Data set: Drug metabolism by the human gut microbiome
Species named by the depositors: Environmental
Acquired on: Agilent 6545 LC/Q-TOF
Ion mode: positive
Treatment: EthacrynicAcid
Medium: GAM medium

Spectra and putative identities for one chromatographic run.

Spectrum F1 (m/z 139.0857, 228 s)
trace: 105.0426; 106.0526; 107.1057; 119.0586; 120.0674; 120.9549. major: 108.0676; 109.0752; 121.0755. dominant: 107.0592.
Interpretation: Composition C7H11N2O+; not identified further. Estimated probability 0.99.

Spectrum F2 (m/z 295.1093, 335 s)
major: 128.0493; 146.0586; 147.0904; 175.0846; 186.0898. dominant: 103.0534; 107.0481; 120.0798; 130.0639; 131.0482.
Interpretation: C14H19N2O3S+; most likely C14H18N2O3S as [M+H]+. No structure assigned. Estimated probability 0.99.

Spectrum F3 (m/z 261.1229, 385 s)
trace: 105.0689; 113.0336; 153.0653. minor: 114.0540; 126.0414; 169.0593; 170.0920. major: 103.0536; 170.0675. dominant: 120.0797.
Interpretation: [M+H]+ of C14H16N2O3. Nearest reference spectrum cyclo(Phe-4-Hyp), C(c1ccccc1)C1NC(=O)C2CC(O)CN2C1=O; the fit is partial, so an isomer is as likely.

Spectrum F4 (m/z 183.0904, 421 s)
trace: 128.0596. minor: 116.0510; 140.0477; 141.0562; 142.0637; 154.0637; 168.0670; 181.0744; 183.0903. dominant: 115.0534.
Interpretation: Assigned ions: 154.0637 C11H8N+, 142.0637 C10H8N+, 140.0477 C10H6N+, 115.0534 C9H7+. [M+H]+ of Harman (C12H10N2); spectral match. Cc1nccc2c1[nH]c1ccccc12

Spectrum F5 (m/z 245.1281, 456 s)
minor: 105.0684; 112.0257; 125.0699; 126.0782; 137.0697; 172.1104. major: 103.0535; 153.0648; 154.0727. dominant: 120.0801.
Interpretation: Main product ions: 120.0801 C8H10N+, 103.0535 C8H7+. Composition C14H17N2O2+; not identified further. Class: Carboxylic acids and derivatives. Estimated probability 1.00.

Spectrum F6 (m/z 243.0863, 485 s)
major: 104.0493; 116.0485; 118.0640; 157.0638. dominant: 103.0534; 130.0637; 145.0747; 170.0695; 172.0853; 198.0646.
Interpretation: [M+H]+, C12H10N4O2, Cc1cc2nc3[nH]c(=O)[nH]c(=O)c3nc2cc1C, lumichrome [level 2]

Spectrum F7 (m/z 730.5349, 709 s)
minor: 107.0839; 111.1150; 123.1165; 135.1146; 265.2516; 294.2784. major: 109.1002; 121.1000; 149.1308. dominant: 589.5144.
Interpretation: PE 35:2, C40H76NO8P, [M+H]+; phosphatidylethanolamine by its class-specific fragments. Only the total of carbons and double bonds is known.

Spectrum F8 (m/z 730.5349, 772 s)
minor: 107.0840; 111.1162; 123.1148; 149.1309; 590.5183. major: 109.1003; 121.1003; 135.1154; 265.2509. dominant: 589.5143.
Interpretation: Main product ions: 589.5143 C38H69O4+, 265.2509 C18H33O+, 135.1154 C10H15+, 121.1003 C9H13+, 109.1003 C8H13+, 107.0840 C8H11+. PE 35:2, C40H76NO8P, [M+H]+; phosphatidylethanolamine by its class-specific fragments.

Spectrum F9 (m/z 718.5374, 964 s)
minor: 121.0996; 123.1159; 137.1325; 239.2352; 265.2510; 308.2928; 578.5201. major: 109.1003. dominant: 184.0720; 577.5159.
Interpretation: Peaks explained: 577.5159 C37H69O4+, 184.0720 C5H15NO4P+, 109.1003 C8H13+. Composition C39H77NO8P+; not identified further. Estimated probability 1.00.
